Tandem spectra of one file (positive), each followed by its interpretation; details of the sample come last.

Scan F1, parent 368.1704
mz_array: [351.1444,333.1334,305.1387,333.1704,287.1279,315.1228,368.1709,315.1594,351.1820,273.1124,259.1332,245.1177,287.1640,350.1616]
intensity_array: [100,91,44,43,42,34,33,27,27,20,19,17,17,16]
ion: ["C18H23O7+ (loss of NH3)","C18H21O6+ (loss of H2O + NH3)","C17H21O5+ (loss of CH5NO2)",null,"C17H19O4+ (loss of CH7NO3)","C18H19O5+ (loss of 2 H2O + NH3)","precursor",null,null,"C16H17O4+ (loss of C2H9NO3)","C16H19O3+","C15H17O3+",null,null]
Identity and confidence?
The ion is C18H26NO7+. Confidence 1.00. Elutes at 5.2 min.

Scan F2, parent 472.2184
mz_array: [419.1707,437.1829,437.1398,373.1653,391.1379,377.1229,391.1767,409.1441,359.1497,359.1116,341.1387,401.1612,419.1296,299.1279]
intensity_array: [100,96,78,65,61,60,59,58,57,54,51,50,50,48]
ion: ["C22H27O8+ (loss of 2 H2O + NH3)",null,null,"C21H25O6+ (loss of CH9NO4)","C20H23O8+ (loss of C2H11NO2)","C19H21O8+ (loss of C3H13NO2)","C21H27O7+ (loss of CH7NO3)",null,"C20H23O6+",null,"C20H21O5+","C22H25O7+ (loss of H9NO3)",null,null]
What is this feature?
The ion is C22H34NO10+. Confidence 0.93. Elutes at 5.2 min.

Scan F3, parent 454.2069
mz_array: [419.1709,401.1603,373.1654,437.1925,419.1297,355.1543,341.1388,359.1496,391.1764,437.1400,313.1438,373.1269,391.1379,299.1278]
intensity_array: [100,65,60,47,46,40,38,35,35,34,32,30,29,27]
ion: ["C22H27O8+ (loss of H2O + NH3)","C22H25O7+ (loss of 2 H2O + NH3)","C21H25O6+ (loss of CH7NO3)",null,null,"C21H23O5+ (loss of CH9NO4)","C20H21O5+","C20H23O6+ (loss of C2H9NO3)","C21H27O7+ (loss of CH5NO2)",null,"C19H21O4+",null,"C20H23O8+ (loss of C2H9NO)",null]
What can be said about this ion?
Likely formula C22H28O9 ([M+NH4]+, ion C22H32NO9+). Likely class: Prenol lipids. Confidence 0.96. Elutes at 5.3 min.

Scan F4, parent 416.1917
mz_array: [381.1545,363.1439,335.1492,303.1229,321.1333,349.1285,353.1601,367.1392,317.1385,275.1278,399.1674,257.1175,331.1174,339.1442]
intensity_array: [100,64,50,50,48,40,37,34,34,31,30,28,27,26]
ion: ["C19H25O8+ (loss of H2O + NH3)","C19H23O7+ (loss of 2 H2O + NH3)","C18H23O6+ (loss of CH7NO3)","C17H19O5+","C17H21O6+ (loss of C2H9NO3)","C18H21O7+ (loss of CH9NO2)","C18H25O7+ (loss of CH5NO2)","C18H23O8+ (loss of CH7NO)","C18H21O5+ (loss of CH9NO4)","C16H19O4+",null,"C16H17O3+","C18H19O6+ (loss of CH11NO3)","C17H23O7+ (loss of C2H7NO2)"]
Which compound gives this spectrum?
Likely formula C19H26O9 ([M+NH4]+, ion C19H30NO9+). Confidence 0.98. Elutes at 5.4 min.

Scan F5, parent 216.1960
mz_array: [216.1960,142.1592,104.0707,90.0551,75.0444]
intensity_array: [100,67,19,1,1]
ion: ["precursor","C9H20N+ (loss of C3H6O2)","C4H10NO2+",null,null]
What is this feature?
Likely formula C12H25NO2 ([M+H]+, ion C12H26NO2+). Likely class: Carboxylic acids and derivatives. Confidence 0.99. Elutes at 5.4 min.

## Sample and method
Source given for the study: Ocean Environmental Samples
Mass spectrometer: Q Exactive
Study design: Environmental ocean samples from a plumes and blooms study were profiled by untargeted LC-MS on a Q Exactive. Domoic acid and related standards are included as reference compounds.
Method: Q Exactive LC-MS
Data set: 220420 PlumesBlooms EnvMetabOrbi
MassIVE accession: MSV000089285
